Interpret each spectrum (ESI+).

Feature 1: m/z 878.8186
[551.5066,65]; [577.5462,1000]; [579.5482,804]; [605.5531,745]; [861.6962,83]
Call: Level 3: TG 52:1 | C55H104O6 | [M+NH4]+. Only the total of carbons and double bonds is known. Observed at 28.9 min.
Peak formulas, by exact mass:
- 605.5531 C39H73O4+

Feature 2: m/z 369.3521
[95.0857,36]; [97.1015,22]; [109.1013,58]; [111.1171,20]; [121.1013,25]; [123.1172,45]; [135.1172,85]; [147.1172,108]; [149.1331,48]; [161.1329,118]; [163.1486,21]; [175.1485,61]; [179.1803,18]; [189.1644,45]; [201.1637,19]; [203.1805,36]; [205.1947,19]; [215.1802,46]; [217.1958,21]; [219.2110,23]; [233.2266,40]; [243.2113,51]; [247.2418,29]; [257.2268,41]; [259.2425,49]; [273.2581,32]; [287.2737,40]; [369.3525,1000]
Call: The ion is C27H45+. (p = 1.00). Observed at 28.9 min.
Peak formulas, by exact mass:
- 95.0857 C7H11+
- 97.1015 C7H13+
- 109.1013 C8H13+
- 111.1171 C8H15+
- 121.1013 C9H13+
- 123.1172 C9H15+
- 135.1172 C10H15+
- 147.1172 C11H15+
- 149.1331 C11H17+
- 161.1329 C12H17+
- 163.1486 C12H19+
- 175.1485 C13H19+
- 179.1803 C13H23+
- 189.1644 C14H21+
- 201.1637 C15H21+
- 203.1805 C15H23+
- 205.1947 C15H25+
- 215.1802 C16H23+
- 217.1958 C16H25+
- 219.2110 C16H27+
- 233.2266 C17H29+
- 243.2113 C18H27+
- 247.2418 C18H31+
- 257.2268 C19H29+
- 259.2425 C19H31+
- 273.2581 C20H33+ (loss of C7H12)
- 287.2737 C21H35+ (loss of C6H10)
- 369.3525 precursor

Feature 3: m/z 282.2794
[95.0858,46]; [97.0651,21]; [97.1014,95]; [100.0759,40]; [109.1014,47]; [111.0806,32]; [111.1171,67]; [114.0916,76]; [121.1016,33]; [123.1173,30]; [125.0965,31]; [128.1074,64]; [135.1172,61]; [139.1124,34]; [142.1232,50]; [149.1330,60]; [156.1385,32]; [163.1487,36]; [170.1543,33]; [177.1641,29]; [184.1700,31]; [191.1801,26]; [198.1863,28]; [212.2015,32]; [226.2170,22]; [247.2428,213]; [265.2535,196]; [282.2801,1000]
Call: [M+H]+ of FA 18:1 amide, C18H35NO; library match, given at the level the spectrum supports. The chain is known only by its carbons and double bonds. Observed at 29.0 min.
Peak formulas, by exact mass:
- 95.0858 C7H11+
- 97.0651 C6H9O+
- 97.1014 C7H13+
- 100.0759 C5H10NO+
- 109.1014 C8H13+
- 111.0806 C7H11O+
- 111.1171 C8H15+
- 114.0916 C6H12NO+
- 121.1016 C9H13+
- 123.1173 C9H15+
- 125.0965 C8H13O+
- 128.1074 C7H14NO+
- 135.1172 C10H15+
- 139.1124 C9H15O+
- 142.1232 C8H16NO+
- 149.1330 C11H17+
- 156.1385 C9H18NO+
- 170.1543 C10H20NO+
- 184.1700 C11H22NO+ (loss of C7H14)
- 198.1863 C12H24NO+ (loss of C6H12)
- 212.2015 C13H26NO+ (loss of C5H10)
- 226.2170 C14H28NO+ (loss of C4H8)
- 247.2428 C18H31+ (loss of H2O + NH3)
- 265.2535 C18H33O+ (loss of NH3)
- 282.2801 precursor

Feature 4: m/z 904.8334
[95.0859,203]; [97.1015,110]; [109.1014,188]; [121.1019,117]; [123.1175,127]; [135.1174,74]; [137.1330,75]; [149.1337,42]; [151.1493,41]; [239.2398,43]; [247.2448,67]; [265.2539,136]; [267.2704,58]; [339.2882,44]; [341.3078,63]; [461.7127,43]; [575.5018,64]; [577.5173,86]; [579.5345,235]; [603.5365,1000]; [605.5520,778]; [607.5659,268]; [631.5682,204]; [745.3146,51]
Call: [M+NH4]+ of TG 54:2, C57H106O6 (rule-based lipid annotation). Observed at 29.0 min.
Peak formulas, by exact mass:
- 95.0859 C7H11+
- 97.1015 C7H13+
- 109.1014 C8H13+
- 121.1019 C9H13+
- 123.1175 C9H15+
- 135.1174 C10H15+
- 137.1330 C10H17+
- 149.1337 C11H17+
- 151.1493 C11H19+
- 265.2539 C18H33O+
- 579.5345 C37H71O4+
- 603.5365 C39H71O4+
- 605.5520 C39H73O4+
- 607.5659 C39H75O4+
- 631.5682 C41H75O4+

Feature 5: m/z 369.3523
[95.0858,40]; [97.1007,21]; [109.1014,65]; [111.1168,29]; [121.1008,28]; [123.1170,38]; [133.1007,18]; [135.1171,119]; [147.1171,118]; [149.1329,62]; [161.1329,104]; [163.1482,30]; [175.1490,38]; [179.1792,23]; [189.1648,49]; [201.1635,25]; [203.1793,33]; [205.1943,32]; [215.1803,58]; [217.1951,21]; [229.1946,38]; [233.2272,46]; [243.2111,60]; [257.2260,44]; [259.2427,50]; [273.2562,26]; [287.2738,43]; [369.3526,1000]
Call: The ion is C27H45+. (p = 1.00). Observed at 29.1 min.
Peak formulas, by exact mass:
- 95.0858 C7H11+
- 97.1007 C7H13+
- 109.1014 C8H13+
- 111.1168 C8H15+
- 121.1008 C9H13+
- 123.1170 C9H15+
- 133.1007 C10H13+
- 135.1171 C10H15+
- 147.1171 C11H15+
- 149.1329 C11H17+
- 161.1329 C12H17+
- 163.1482 C12H19+
- 175.1490 C13H19+
- 179.1792 C13H23+
- 189.1648 C14H21+
- 201.1635 C15H21+
- 203.1793 C15H23+
- 215.1803 C16H23+
- 217.1951 C16H25+
- 229.1946 C17H25+
- 233.2272 C17H29+
- 243.2111 C18H27+
- 257.2260 C19H29+
- 259.2427 C19H31+
- 287.2738 C21H35+ (loss of C6H10)
- 369.3526 precursor

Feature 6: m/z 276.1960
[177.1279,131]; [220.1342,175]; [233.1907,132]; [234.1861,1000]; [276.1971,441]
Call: The ion is C17H26NO2+. (p = 0.99). Observed at 29.2 min.
Peak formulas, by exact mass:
- 177.1279 C12H17O+ (loss of C5H9NO)
- 220.1342 C13H18NO2+ (loss of C4H8)
- 233.1907 C16H25O+ (loss of HNCO)
- 234.1861 C15H24NO+ (loss of C2H2O)
- 276.1971 precursor

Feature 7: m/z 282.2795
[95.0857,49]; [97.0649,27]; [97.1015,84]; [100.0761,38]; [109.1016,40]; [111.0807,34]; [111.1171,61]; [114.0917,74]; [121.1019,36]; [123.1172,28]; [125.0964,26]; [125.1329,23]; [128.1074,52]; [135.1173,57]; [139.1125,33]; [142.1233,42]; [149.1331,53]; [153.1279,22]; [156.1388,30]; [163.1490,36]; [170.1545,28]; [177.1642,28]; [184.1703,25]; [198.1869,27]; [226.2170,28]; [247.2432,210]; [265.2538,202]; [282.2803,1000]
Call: C18H35NO, seen as [M+H]+: FA 18:1 amide. The chain is known only by its carbons and double bonds. Observed at 29.2 min.
Peak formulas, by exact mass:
- 95.0857 C7H11+
- 97.0649 C6H9O+
- 97.1015 C7H13+
- 100.0761 C5H10NO+
- 109.1016 C8H13+
- 111.0807 C7H11O+
- 111.1171 C8H15+
- 114.0917 C6H12NO+
- 121.1019 C9H13+
- 123.1172 C9H15+
- 125.0964 C8H13O+
- 125.1329 C9H17+
- 128.1074 C7H14NO+
- 135.1173 C10H15+
- 139.1125 C9H15O+
- 142.1233 C8H16NO+
- 149.1331 C11H17+
- 153.1279 C10H17O+
- 156.1388 C9H18NO+
- 170.1545 C10H20NO+
- 184.1703 C11H22NO+ (loss of C7H14)
- 226.2170 C14H28NO+ (loss of C4H8)
- 247.2432 C18H31+ (loss of H2O + NH3)
- 265.2538 C18H33O+ (loss of NH3)
- 282.2803 precursor

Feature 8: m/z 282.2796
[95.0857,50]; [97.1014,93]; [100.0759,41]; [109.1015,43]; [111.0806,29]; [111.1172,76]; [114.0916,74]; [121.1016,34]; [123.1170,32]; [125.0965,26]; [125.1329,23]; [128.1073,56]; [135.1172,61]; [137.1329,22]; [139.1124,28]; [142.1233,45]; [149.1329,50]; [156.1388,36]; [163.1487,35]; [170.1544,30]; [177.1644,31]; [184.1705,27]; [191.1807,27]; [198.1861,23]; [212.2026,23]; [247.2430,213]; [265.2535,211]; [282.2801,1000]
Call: C18H35NO, seen as [M+H]+: FA 18:1 amide. Observed at 29.4 min.
Peak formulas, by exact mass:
- 95.0857 C7H11+
- 97.1014 C7H13+
- 100.0759 C5H10NO+
- 109.1015 C8H13+
- 111.0806 C7H11O+
- 111.1172 C8H15+
- 114.0916 C6H12NO+
- 121.1016 C9H13+
- 123.1170 C9H15+
- 125.0965 C8H13O+
- 125.1329 C9H17+
- 128.1073 C7H14NO+
- 135.1172 C10H15+
- 137.1329 C10H17+
- 139.1124 C9H15O+
- 142.1233 C8H16NO+
- 149.1329 C11H17+
- 156.1388 C9H18NO+
- 170.1544 C10H20NO+
- 184.1705 C11H22NO+ (loss of C7H14)
- 198.1861 C12H24NO+ (loss of C6H12)
- 247.2430 C18H31+ (loss of H2O + NH3)
- 265.2535 C18H33O+ (loss of NH3)
- 282.2801 precursor

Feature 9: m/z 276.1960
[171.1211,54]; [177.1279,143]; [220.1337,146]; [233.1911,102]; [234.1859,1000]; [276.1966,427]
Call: The ion is C17H26NO2+. (p = 0.99). Observed at 29.4 min.
Peak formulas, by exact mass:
- 177.1279 C12H17O+ (loss of C5H9NO)
- 220.1337 C13H18NO2+ (loss of C4H8)
- 233.1911 C16H25O+ (loss of HNCO)
- 234.1859 C15H24NO+ (loss of C2H2O)
- 276.1966 precursor

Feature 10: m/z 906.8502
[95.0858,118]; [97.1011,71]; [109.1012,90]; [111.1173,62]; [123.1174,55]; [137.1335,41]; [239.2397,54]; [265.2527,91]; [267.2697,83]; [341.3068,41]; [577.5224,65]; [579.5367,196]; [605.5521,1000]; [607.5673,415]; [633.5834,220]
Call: Lipid: TG 54:1 (C57H108O6, [M+NH4]+). Sum composition; the individual chains are not resolved. Observed at 29.5 min.
Peak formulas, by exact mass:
- 95.0858 C7H11+
- 97.1011 C7H13+
- 109.1012 C8H13+
- 111.1173 C8H15+
- 123.1174 C9H15+
- 137.1335 C10H17+
- 265.2527 C18H33O+
- 267.2697 C18H35O+
- 579.5367 C37H71O4+
- 605.5521 C39H73O4+
- 607.5673 C39H75O4+
- 633.5834 C41H77O4+

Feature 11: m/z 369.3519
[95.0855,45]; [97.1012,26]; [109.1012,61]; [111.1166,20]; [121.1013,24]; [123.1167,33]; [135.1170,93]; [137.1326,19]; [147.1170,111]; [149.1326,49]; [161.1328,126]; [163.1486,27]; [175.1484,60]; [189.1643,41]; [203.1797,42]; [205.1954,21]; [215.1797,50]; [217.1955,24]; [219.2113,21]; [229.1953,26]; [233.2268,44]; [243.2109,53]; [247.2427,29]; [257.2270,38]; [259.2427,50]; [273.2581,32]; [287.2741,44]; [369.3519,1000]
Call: The ion is C27H45+. Class: Steroids and steroid derivatives. (p = 1.00). Observed at 29.5 min.
Peak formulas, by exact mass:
- 95.0855 C7H11+
- 97.1012 C7H13+
- 109.1012 C8H13+
- 111.1166 C8H15+
- 121.1013 C9H13+
- 123.1167 C9H15+
- 135.1170 C10H15+
- 137.1326 C10H17+
- 147.1170 C11H15+
- 149.1326 C11H17+
- 161.1328 C12H17+
- 163.1486 C12H19+
- 175.1484 C13H19+
- 189.1643 C14H21+
- 203.1797 C15H23+
- 205.1954 C15H25+
- 215.1797 C16H23+
- 217.1955 C16H25+
- 219.2113 C16H27+
- 229.1953 C17H25+
- 233.2268 C17H29+
- 243.2109 C18H27+
- 247.2427 C18H31+
- 257.2270 C19H29+
- 259.2427 C19H31+
- 273.2581 C20H33+ (loss of C7H12)
- 287.2741 C21H35+ (loss of C6H10)
- 369.3519 precursor

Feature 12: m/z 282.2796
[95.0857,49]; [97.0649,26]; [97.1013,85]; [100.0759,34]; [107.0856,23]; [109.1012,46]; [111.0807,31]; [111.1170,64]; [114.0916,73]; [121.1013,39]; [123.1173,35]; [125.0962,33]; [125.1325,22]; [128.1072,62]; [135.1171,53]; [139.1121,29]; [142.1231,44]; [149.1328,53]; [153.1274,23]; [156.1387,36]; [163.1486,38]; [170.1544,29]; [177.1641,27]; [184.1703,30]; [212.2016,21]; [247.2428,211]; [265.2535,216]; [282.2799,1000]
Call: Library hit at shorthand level: FA 18:1 amide | C18H35NO | [M+H]+. (fatty acid amide). Observed at 29.5 min.
Peak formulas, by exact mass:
- 95.0857 C7H11+
- 97.0649 C6H9O+
- 97.1013 C7H13+
- 100.0759 C5H10NO+
- 107.0856 C8H11+
- 109.1012 C8H13+
- 111.0807 C7H11O+
- 111.1170 C8H15+
- 114.0916 C6H12NO+
- 121.1013 C9H13+
- 123.1173 C9H15+
- 125.0962 C8H13O+
- 125.1325 C9H17+
- 128.1072 C7H14NO+
- 135.1171 C10H15+
- 139.1121 C9H15O+
- 142.1231 C8H16NO+
- 149.1328 C11H17+
- 153.1274 C10H17O+
- 156.1387 C9H18NO+
- 170.1544 C10H20NO+
- 184.1703 C11H22NO+ (loss of C7H14)
- 212.2016 C13H26NO+ (loss of C5H10)
- 247.2428 C18H31+ (loss of H2O + NH3)
- 265.2535 C18H33O+ (loss of NH3)
- 282.2799 precursor

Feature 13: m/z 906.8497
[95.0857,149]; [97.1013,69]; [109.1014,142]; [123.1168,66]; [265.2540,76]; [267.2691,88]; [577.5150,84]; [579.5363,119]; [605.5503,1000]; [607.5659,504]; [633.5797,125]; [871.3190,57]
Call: [M+NH4]+ of TG 54:1, C57H108O6 (rule-based lipid annotation). Observed at 29.6 min.
Peak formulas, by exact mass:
- 95.0857 C7H11+
- 97.1013 C7H13+
- 109.1014 C8H13+
- 123.1168 C9H15+
- 265.2540 C18H33O+
- 267.2691 C18H35O+
- 579.5363 C37H71O4+
- 605.5503 C39H73O4+
- 607.5659 C39H75O4+

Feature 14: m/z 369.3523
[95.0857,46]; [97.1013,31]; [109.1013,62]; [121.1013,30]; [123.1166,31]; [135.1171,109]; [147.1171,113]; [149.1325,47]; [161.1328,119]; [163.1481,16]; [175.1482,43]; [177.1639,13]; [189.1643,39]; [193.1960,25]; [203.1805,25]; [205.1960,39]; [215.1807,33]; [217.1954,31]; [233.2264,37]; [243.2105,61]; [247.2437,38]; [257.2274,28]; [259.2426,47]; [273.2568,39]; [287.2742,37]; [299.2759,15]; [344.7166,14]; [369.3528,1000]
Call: The ion is C27H45+. Class: Steroids and steroid derivatives. (p = 1.00). Observed at 29.7 min.
Peak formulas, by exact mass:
- 95.0857 C7H11+
- 97.1013 C7H13+
- 109.1013 C8H13+
- 121.1013 C9H13+
- 123.1166 C9H15+
- 135.1171 C10H15+
- 147.1171 C11H15+
- 149.1325 C11H17+
- 161.1328 C12H17+
- 163.1481 C12H19+
- 175.1482 C13H19+
- 177.1639 C13H21+
- 189.1643 C14H21+
- 193.1960 C14H25+
- 203.1805 C15H23+
- 205.1960 C15H25+
- 215.1807 C16H23+
- 217.1954 C16H25+
- 233.2264 C17H29+
- 243.2105 C18H27+
- 257.2274 C19H29+
- 259.2426 C19H31+
- 287.2742 C21H35+ (loss of C6H10)
- 369.3528 precursor

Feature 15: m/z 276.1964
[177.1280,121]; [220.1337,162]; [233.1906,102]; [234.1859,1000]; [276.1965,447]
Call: The ion is C17H26NO2+. (p = 0.99). Observed at 29.7 min.
Peak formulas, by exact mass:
- 177.1280 C12H17O+ (loss of C5H9NO)
- 220.1337 C13H18NO2+ (loss of C4H8)
- 233.1906 C16H25O+ (loss of HNCO)
- 234.1859 C15H24NO+ (loss of C2H2O)
- 276.1965 precursor

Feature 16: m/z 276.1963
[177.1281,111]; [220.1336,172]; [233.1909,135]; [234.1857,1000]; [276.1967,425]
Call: The ion is C17H26NO2+. (p = 0.99). Observed at 29.9 min.
Peak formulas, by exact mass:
- 177.1281 C12H17O+ (loss of C5H9NO)
- 220.1336 C13H18NO2+ (loss of C4H8)
- 233.1909 C16H25O+ (loss of HNCO)
- 234.1857 C15H24NO+ (loss of C2H2O)
- 276.1967 precursor

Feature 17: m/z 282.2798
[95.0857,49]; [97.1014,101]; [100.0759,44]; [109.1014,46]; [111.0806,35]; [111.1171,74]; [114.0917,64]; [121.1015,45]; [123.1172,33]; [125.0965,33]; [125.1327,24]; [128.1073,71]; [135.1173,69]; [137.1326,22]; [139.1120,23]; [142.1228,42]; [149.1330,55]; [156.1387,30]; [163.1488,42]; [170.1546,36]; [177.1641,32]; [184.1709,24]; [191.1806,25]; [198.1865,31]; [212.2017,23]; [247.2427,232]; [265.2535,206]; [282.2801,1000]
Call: [M+H]+ of FA 18:1 amide, C18H35NO; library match, given at the level the spectrum supports. Belongs to fatty acid amide. Observed at 29.9 min.
Peak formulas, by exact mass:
- 95.0857 C7H11+
- 97.1014 C7H13+
- 100.0759 C5H10NO+
- 109.1014 C8H13+
- 111.0806 C7H11O+
- 111.1171 C8H15+
- 114.0917 C6H12NO+
- 121.1015 C9H13+
- 123.1172 C9H15+
- 125.0965 C8H13O+
- 125.1327 C9H17+
- 128.1073 C7H14NO+
- 135.1173 C10H15+
- 137.1326 C10H17+
- 139.1120 C9H15O+
- 142.1228 C8H16NO+
- 149.1330 C11H17+
- 156.1387 C9H18NO+
- 170.1546 C10H20NO+
- 184.1709 C11H22NO+ (loss of C7H14)
- 198.1865 C12H24NO+ (loss of C6H12)
- 212.2017 C13H26NO+ (loss of C5H10)
- 247.2427 C18H31+ (loss of H2O + NH3)
- 265.2535 C18H33O+ (loss of NH3)
- 282.2801 precursor

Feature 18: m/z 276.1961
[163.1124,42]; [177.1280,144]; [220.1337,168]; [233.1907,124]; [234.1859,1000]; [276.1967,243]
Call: The ion is C17H26NO2+. (p = 0.99). Observed at 30.0 min.
Peak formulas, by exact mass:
- 163.1124 C11H15O+
- 177.1280 C12H17O+ (loss of C5H9NO)
- 220.1337 C13H18NO2+ (loss of C4H8)
- 233.1907 C16H25O+ (loss of HNCO)
- 234.1859 C15H24NO+ (loss of C2H2O)
- 276.1967 precursor

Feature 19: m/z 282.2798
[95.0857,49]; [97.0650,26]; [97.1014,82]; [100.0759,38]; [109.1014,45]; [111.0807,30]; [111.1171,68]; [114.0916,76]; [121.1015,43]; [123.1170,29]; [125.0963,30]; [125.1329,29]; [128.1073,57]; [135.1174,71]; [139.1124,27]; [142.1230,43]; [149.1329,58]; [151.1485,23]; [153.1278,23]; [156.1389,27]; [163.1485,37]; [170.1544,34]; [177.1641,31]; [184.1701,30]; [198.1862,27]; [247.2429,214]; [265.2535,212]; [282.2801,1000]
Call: [M+H]+ of FA 18:1 amide, C18H35NO; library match, given at the level the spectrum supports. The chain is known only by its carbons and double bonds. (fatty acid amide). Observed at 30.1 min.
Peak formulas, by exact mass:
- 95.0857 C7H11+
- 97.0650 C6H9O+
- 97.1014 C7H13+
- 100.0759 C5H10NO+
- 109.1014 C8H13+
- 111.0807 C7H11O+
- 111.1171 C8H15+
- 114.0916 C6H12NO+
- 121.1015 C9H13+
- 123.1170 C9H15+
- 125.0963 C8H13O+
- 125.1329 C9H17+
- 128.1073 C7H14NO+
- 135.1174 C10H15+
- 139.1124 C9H15O+
- 142.1230 C8H16NO+
- 149.1329 C11H17+
- 151.1485 C11H19+
- 153.1278 C10H17O+
- 156.1389 C9H18NO+
- 170.1544 C10H20NO+
- 184.1701 C11H22NO+ (loss of C7H14)
- 198.1862 C12H24NO+ (loss of C6H12)
- 247.2429 C18H31+ (loss of H2O + NH3)
- 265.2535 C18H33O+ (loss of NH3)
- 282.2801 precursor

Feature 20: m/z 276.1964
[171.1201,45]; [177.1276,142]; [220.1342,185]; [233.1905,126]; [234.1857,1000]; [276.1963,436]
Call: The ion is C17H26NO2+. (p = 0.99). Observed at 30.2 min.
Peak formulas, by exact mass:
- 177.1276 C12H17O+ (loss of C5H9NO)
- 220.1342 C13H18NO2+ (loss of C4H8)
- 233.1905 C16H25O+ (loss of HNCO)
- 234.1857 C15H24NO+ (loss of C2H2O)
- 276.1963 precursor

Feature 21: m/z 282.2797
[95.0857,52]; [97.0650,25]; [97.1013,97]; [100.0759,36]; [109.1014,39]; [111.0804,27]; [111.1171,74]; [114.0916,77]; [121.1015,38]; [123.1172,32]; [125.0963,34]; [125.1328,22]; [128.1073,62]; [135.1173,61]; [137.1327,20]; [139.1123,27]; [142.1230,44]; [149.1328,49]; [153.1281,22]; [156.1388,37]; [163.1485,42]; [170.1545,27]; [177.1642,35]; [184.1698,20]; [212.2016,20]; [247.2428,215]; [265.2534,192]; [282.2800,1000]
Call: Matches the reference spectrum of FA 18:1 amide: C18H35NO, ion [M+H]+. Observed at 30.3 min.
Peak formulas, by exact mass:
- 95.0857 C7H11+
- 97.0650 C6H9O+
- 97.1013 C7H13+
- 100.0759 C5H10NO+
- 109.1014 C8H13+
- 111.0804 C7H11O+
- 111.1171 C8H15+
- 114.0916 C6H12NO+
- 121.1015 C9H13+
- 123.1172 C9H15+
- 125.0963 C8H13O+
- 125.1328 C9H17+
- 128.1073 C7H14NO+
- 135.1173 C10H15+
- 137.1327 C10H17+
- 139.1123 C9H15O+
- 142.1230 C8H16NO+
- 149.1328 C11H17+
- 153.1281 C10H17O+
- 156.1388 C9H18NO+
- 170.1545 C10H20NO+
- 184.1698 C11H22NO+ (loss of C7H14)
- 212.2016 C13H26NO+ (loss of C5H10)
- 247.2428 C18H31+ (loss of H2O + NH3)
- 265.2534 C18H33O+ (loss of NH3)
- 282.2800 precursor

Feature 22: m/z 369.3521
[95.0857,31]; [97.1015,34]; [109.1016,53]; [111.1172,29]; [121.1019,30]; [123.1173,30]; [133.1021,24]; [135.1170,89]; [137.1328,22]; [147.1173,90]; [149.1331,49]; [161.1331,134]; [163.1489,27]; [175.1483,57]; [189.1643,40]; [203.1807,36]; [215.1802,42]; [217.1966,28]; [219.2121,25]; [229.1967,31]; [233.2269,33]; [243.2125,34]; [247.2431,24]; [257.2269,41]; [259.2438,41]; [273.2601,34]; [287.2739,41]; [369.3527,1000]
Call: The ion is C27H45+. (p = 1.00). Observed at 30.3 min.
Peak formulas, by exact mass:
- 95.0857 C7H11+
- 97.1015 C7H13+
- 109.1016 C8H13+
- 111.1172 C8H15+
- 121.1019 C9H13+
- 123.1173 C9H15+
- 133.1021 C10H13+
- 135.1170 C10H15+
- 137.1328 C10H17+
- 147.1173 C11H15+
- 149.1331 C11H17+
- 161.1331 C12H17+
- 163.1489 C12H19+
- 175.1483 C13H19+
- 189.1643 C14H21+
- 203.1807 C15H23+
- 215.1802 C16H23+
- 219.2121 C16H27+
- 233.2269 C17H29+
- 247.2431 C18H31+
- 257.2269 C19H29+
- 287.2739 C21H35+ (loss of C6H10)
- 369.3527 precursor

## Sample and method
Species: Homo sapiens
Mass spectrometer: LTQ Orbitrap Velos
This injection: strain: HEK293T-ACE2; material: cells; treatment: SARS-CoV-2 infection (USA-WA1/2020)
Title: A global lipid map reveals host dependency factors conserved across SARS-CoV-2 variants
